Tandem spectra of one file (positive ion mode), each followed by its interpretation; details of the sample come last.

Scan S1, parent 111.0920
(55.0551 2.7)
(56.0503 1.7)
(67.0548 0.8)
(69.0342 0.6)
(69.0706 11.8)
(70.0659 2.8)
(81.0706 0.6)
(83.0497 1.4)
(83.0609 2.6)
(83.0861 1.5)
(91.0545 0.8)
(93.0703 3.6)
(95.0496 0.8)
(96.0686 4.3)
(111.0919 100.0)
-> Ion formula C6H11N2+; adduct and structure open. Estimated probability 1.00. RT 112 s.
Peak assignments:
m/z 111.0919 C6H11N2+ (precursor)
m/z 83.0609 C4H7N2+ (loss of C2H4)
m/z 70.0659 C4H8N+ (loss of C2H3N)
m/z 69.0706 C5H9+ (loss of CH2N2)
m/z 67.0548 C5H7+ (loss of CH4N2)
m/z 56.0503 C3H6N+ (loss of C3H5N)
m/z 55.0551 C4H7+ (loss of C2H4N2)

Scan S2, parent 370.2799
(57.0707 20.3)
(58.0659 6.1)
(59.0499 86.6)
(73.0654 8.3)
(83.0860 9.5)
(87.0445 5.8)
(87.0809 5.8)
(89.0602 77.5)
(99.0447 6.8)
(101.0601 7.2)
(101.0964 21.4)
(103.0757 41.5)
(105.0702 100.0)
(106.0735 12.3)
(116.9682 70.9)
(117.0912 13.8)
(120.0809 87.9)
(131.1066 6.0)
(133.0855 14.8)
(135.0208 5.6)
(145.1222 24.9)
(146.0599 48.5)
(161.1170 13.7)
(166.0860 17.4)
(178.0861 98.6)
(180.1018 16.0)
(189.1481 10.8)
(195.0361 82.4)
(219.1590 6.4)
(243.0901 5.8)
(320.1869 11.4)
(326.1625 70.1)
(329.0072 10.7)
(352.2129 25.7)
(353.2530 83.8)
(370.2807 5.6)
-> Ion formula C17H40NO7+; adduct and structure open. Likely class: Organooxygen compounds. Estimated probability 0.93. RT 115 s.
Peak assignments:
m/z 370.2807 C17H40NO7+ (precursor)
m/z 189.1481 C10H21O3+ (loss of C7H19NO4)
m/z 180.1018 C10H14NO2+ (loss of C7H26O5)
m/z 166.0860 C9H12NO2+
m/z 161.1170 C8H17O3+
m/z 145.1222 C8H17O2+
m/z 133.0855 C6H13O3+
m/z 131.1066 C7H15O2+
m/z 117.0912 C6H13O2+
m/z 105.0702 C8H9+
m/z 103.0757 C5H11O2+
m/z 101.0964 C6H13O+
m/z 101.0601 C5H9O2+
m/z 99.0447 C5H7O2+
m/z 89.0602 C4H9O2+
m/z 87.0809 C5H11O+
m/z 87.0445 C4H7O2+
m/z 83.0860 C6H11+
m/z 73.0654 C4H9O+
m/z 59.0499 C3H7O+
m/z 57.0707 C4H9+

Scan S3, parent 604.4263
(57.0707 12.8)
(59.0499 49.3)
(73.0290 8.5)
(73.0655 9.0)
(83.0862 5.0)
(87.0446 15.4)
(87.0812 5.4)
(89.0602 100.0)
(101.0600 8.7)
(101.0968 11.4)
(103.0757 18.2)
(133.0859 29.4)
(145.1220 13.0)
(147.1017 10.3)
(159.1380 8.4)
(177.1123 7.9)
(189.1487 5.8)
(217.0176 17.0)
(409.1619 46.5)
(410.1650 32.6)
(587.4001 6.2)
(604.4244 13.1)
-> Ion C28H62NO12+, likely [M+NH4]+ of C28H58O12; structure open. Estimated probability 0.97. RT 116 s.
Peak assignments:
m/z 604.4244 C28H62NO12+ (precursor)
m/z 587.4001 C28H59O12+ (loss of NH3)
m/z 189.1487 C10H21O3+
m/z 177.1123 C8H17O4+
m/z 159.1380 C9H19O2+
m/z 147.1017 C7H15O3+
m/z 145.1220 C8H17O2+
m/z 133.0859 C6H13O3+
m/z 103.0757 C5H11O2+
m/z 101.0968 C6H13O+
m/z 101.0600 C5H9O2+
m/z 89.0602 C4H9O2+
m/z 87.0812 C5H11O+
m/z 87.0446 C4H7O2+
m/z 83.0862 C6H11+
m/z 73.0655 C4H9O+
m/z 73.0290 C3H5O2+
m/z 59.0499 C3H7O+
m/z 57.0707 C4H9+

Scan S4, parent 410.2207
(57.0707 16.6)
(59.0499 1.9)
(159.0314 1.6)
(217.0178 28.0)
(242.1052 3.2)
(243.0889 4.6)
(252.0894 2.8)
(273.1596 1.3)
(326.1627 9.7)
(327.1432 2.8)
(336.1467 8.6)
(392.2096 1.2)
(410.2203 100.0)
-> Unknown. RT 130 s.

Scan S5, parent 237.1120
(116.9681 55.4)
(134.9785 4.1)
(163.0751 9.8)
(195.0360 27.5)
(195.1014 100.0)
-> Ion formula C13H17O4+; adduct and structure open. Estimated probability 0.94. RT 141 s.
Peak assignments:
m/z 195.1014 C11H15O3+ (loss of C2H2O)
m/z 163.0751 C10H11O2+ (loss of C3H6O2)

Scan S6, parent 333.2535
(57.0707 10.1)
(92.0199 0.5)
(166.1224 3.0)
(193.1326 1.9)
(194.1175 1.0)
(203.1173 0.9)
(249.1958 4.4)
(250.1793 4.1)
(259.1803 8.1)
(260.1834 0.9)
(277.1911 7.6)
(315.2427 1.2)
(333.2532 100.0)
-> Ion C20H33N2O2+, likely [M+H]+ of C20H32N2O2; structure open. Likely class: Benzene and substituted derivatives. Estimated probability 0.98. RT 148 s.
Possible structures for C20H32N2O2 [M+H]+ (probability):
CC(C)(C)C(=O)Nc1cc(NC(=O)C(C)(C)C)cc(C(C)(C)C)c1 (in silico) (0.20)
none of these (0.80)
Peak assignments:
m/z 333.2532 C20H33N2O2+ (precursor)
m/z 277.1911 C16H25N2O2+ (loss of C4H8)
m/z 194.1175 C11H16NO2+ (loss of C9H17N)
m/z 166.1224 C10H16NO+ (loss of C10H17NO)
m/z 57.0707 C4H9+

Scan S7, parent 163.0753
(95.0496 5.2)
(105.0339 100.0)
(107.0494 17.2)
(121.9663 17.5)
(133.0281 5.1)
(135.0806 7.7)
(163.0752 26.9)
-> Ion C10H11O2+, likely [M+H]+ of C10H10O2; structure open. Estimated probability 0.93. RT 159 s.
Possible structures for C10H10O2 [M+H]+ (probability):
6-prop-2-ynoxycyclohexa-1,3-diene-1-carbaldehyde, C#CCOC1CC=CC=C1C=O (0.13)
Allyl benzoate, C=CCOC(=O)c1ccccc1 (0.11)
2,3-dihydro-1,6-benzodioxocine, C1=COc2ccccc2OCC1 (0.09)
Benzoylacetone, CC(=O)CC(=O)c1ccccc1 (0.09)
none of these (0.58)
Peak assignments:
m/z 163.0752 C10H11O2+ (precursor)
m/z 135.0806 C9H11O+ (loss of CO)
m/z 133.0281 C8H5O2+ (loss of C2H6)
m/z 107.0494 C7H7O+ (loss of C3H4O)
m/z 105.0339 C7H5O+ (loss of C3H6O)
m/z 95.0496 C6H7O+ (loss of C4H4O)

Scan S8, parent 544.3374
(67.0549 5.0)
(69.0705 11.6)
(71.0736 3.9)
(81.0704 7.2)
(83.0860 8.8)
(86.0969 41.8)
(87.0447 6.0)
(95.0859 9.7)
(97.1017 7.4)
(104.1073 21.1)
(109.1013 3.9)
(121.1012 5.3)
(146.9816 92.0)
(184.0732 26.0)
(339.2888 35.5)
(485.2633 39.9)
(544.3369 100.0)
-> Ion formula C26H52NNaO7P+; adduct and structure open. Likely class: Glycerophospholipids. Estimated probability 0.99. RT 227 s.
Peak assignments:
m/z 544.3369 C26H52NNaO7P+ (precursor)
m/z 339.2888 C19H40NaO3+
m/z 146.9816 C2H5NaO4P+
m/z 121.1012 C9H13+
m/z 109.1013 C8H13+
m/z 104.1073 C5H14NO+
m/z 97.1017 C7H13+
m/z 95.0859 C7H11+
m/z 87.0447 C4H7O2+
m/z 86.0969 C5H12N+
m/z 83.0860 C6H11+
m/z 81.0704 C6H9+
m/z 69.0705 C5H9+
m/z 67.0549 C5H7+

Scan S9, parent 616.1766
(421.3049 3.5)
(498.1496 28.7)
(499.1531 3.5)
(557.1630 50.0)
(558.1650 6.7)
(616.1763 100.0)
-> No confident match or formula. RT 269 s.

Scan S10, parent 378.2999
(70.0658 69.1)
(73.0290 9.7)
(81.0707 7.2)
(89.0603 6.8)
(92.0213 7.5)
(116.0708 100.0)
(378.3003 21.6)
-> Ion formula C23H40NO3+; adduct and structure open. Likely class: Carboxylic acids and derivatives. Estimated probability 1.00. RT 276 s.
Peak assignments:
m/z 378.3003 C23H40NO3+ (precursor)
m/z 116.0708 C5H10NO2+
m/z 81.0707 C6H9+
m/z 73.0290 C3H5O2+
m/z 70.0658 C4H8N+

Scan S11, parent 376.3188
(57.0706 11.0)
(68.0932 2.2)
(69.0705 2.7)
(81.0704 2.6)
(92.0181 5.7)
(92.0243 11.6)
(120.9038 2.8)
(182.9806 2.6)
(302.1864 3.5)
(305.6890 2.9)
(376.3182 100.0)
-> Ion formula C22H43NNaO2+; adduct and structure open. Another ion of the same compound would help confirm this. Estimated probability 0.97. RT 284 s.
Peak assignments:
m/z 376.3182 C22H43NNaO2+ (precursor)
m/z 81.0704 C6H9+
m/z 69.0705 C5H9+
m/z 57.0706 C4H9+

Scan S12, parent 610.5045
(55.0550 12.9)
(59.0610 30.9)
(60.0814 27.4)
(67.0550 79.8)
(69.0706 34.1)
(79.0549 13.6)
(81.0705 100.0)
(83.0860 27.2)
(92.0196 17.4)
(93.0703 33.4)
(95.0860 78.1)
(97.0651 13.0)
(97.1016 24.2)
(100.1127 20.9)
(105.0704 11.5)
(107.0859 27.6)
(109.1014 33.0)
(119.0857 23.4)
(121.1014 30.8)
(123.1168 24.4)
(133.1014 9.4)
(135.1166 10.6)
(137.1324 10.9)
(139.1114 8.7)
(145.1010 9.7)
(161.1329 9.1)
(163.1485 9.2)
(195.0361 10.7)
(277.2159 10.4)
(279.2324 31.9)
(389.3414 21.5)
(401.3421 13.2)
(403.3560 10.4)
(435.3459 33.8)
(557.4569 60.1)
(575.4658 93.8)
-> Ion formula C36H68NO6+; adduct and structure open. Estimated probability 0.91. RT 371 s.
Peak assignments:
m/z 557.4569 C36H61O4+ (loss of 2 H2O + NH3)
m/z 279.2324 C18H31O2+
m/z 163.1485 C12H19+
m/z 161.1329 C12H17+
m/z 145.1010 C11H13+
m/z 139.1114 C9H15O+
m/z 137.1324 C10H17+
m/z 135.1166 C10H15+
m/z 133.1014 C10H13+
m/z 123.1168 C9H15+
m/z 121.1014 C9H13+
m/z 119.0857 C9H11+
m/z 109.1014 C8H13+
m/z 107.0859 C8H11+
m/z 105.0704 C8H9+
m/z 97.1016 C7H13+
m/z 97.0651 C6H9O+
m/z 95.0860 C7H11+
m/z 93.0703 C7H9+
m/z 83.0860 C6H11+
m/z 81.0705 C6H9+
m/z 79.0549 C6H7+
m/z 69.0706 C5H9+
m/z 67.0550 C5H7+
m/z 55.0550 C4H7+

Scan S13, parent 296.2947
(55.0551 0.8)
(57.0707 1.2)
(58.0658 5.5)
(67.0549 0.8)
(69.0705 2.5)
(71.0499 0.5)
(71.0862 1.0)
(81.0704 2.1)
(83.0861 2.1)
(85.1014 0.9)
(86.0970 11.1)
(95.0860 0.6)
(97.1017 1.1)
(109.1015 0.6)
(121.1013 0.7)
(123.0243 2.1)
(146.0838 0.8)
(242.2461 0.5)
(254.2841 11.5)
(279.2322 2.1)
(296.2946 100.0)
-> Ion formula C19H38NO+; adduct and structure open. Estimated probability 0.96. RT 374 s.
Peak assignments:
m/z 296.2946 C19H38NO+ (precursor)
m/z 254.2841 C17H36N+ (loss of C2H2O)
m/z 121.1013 C9H13+ (loss of C10H25NO)
m/z 109.1015 C8H13+ (loss of C11H25NO)
m/z 97.1017 C7H13+ (loss of C12H25NO)
m/z 95.0860 C7H11+
m/z 86.0970 C5H12N+
m/z 85.1014 C6H13+
m/z 83.0861 C6H11+
m/z 81.0704 C6H9+
m/z 71.0862 C5H11+
m/z 71.0499 C4H7O+
m/z 69.0705 C5H9+
m/z 67.0549 C5H7+
m/z 58.0658 C3H8N+
m/z 57.0707 C4H9+
m/z 55.0551 C4H7+

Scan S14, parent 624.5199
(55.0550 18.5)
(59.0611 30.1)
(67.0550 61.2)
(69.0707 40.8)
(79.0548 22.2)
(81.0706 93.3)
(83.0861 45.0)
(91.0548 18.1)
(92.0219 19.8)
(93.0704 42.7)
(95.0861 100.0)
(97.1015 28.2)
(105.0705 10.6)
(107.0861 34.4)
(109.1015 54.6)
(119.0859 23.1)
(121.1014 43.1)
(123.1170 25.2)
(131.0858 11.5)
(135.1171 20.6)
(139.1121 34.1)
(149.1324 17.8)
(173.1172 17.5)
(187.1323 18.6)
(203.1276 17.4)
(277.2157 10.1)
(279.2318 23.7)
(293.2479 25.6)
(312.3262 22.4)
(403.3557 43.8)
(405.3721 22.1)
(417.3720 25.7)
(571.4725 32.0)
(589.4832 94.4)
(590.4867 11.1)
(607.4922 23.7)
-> Best ion formula, uncertain: C37H70NO6+. Estimated probability 0.78. RT 535 s.
Peak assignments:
m/z 589.4832 C37H65O5+ (loss of H2O + NH3)
m/z 571.4725 C37H63O4+ (loss of 2 H2O + NH3)
m/z 312.3262 C20H42NO+
m/z 293.2479 C19H33O2+
m/z 203.1276 C10H19O4+
m/z 173.1172 C9H17O3+
m/z 149.1324 C11H17+
m/z 139.1121 C9H15O+
m/z 135.1171 C10H15+
m/z 131.0858 C10H11+
m/z 123.1170 C9H15+
m/z 121.1014 C9H13+
m/z 119.0859 C9H11+
m/z 109.1015 C8H13+
m/z 107.0861 C8H11+
m/z 105.0705 C8H9+
m/z 97.1015 C7H13+
m/z 95.0861 C7H11+
m/z 93.0704 C7H9+
m/z 91.0548 C7H7+
m/z 83.0861 C6H11+
m/z 81.0706 C6H9+
m/z 79.0548 C6H7+
m/z 69.0707 C5H9+
m/z 67.0550 C5H7+
m/z 55.0550 C4H7+

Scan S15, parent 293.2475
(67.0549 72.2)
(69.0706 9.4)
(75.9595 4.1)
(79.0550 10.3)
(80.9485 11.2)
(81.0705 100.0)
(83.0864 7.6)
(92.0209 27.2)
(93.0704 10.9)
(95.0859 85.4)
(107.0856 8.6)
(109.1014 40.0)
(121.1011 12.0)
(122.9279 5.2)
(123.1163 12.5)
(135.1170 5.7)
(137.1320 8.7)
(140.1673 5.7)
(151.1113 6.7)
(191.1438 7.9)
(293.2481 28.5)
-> Ion formula C19H33O2+; adduct and structure open. Likely class: Fatty Acyls. Estimated probability 1.00. RT 566 s.
Peak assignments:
m/z 293.2481 C19H33O2+ (precursor)
m/z 191.1438 C13H19O+ (loss of C6H14O)
m/z 151.1113 C10H15O+ (loss of C9H18O)
m/z 137.1320 C10H17+ (loss of C9H16O2)
m/z 135.1170 C10H15+ (loss of C9H18O2)
m/z 123.1163 C9H15+ (loss of C10H18O2)
m/z 121.1011 C9H13+ (loss of C10H20O2)
m/z 109.1014 C8H13+ (loss of C11H20O2)
m/z 107.0856 C8H11+ (loss of C11H22O2)
m/z 95.0859 C7H11+ (loss of C12H22O2)
m/z 93.0704 C7H9+
m/z 83.0864 C6H11+
m/z 81.0705 C6H9+
m/z 79.0550 C6H7+
m/z 69.0706 C5H9+
m/z 67.0549 C5H7+

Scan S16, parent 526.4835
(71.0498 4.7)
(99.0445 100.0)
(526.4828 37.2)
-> Precursor ion composition C32H64NO4+; no structure assigned. RT 641 s.
Peak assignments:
m/z 526.4828 C32H64NO4+ (precursor)
m/z 99.0445 C5H7O2+
m/z 71.0498 C4H7O+

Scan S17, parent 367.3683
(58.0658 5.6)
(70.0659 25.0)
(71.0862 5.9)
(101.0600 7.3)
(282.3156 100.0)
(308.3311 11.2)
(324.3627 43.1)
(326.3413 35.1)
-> Ion formula C23H47N2O+; adduct and structure open. Estimated probability 0.99. RT 670 s.
Peak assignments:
m/z 324.3627 C22H46N+ (loss of HNCO)
m/z 282.3156 C19H40N+ (loss of C4H7NO)
m/z 71.0862 C5H11+
m/z 70.0659 C4H8N+
m/z 58.0658 C3H8N+

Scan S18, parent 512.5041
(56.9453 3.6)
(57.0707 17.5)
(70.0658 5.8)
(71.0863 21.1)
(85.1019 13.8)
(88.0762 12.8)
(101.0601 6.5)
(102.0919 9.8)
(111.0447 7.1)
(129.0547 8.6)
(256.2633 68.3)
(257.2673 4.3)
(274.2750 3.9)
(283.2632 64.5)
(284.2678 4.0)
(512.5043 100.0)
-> Ion formula C32H66NO3+; adduct and structure open. Likely class: Fatty Acyls. Estimated probability 0.99. RT 731 s.
Peak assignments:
m/z 512.5043 C32H66NO3+ (precursor)
m/z 283.2632 C18H35O2+
m/z 274.2750 C16H36NO2+
m/z 256.2633 C16H34NO+
m/z 129.0547 C6H9O3+
m/z 111.0447 C6H7O2+
m/z 101.0601 C5H9O2+
m/z 85.1019 C6H13+
m/z 71.0863 C5H11+
m/z 57.0707 C4H9+

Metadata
Organism or sample type: Homo sapiens
Mass spectrometer: Q-Exactive MS
Study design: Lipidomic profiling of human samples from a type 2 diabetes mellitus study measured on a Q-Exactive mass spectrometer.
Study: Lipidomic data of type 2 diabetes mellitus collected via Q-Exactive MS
Keywords: metabolomics
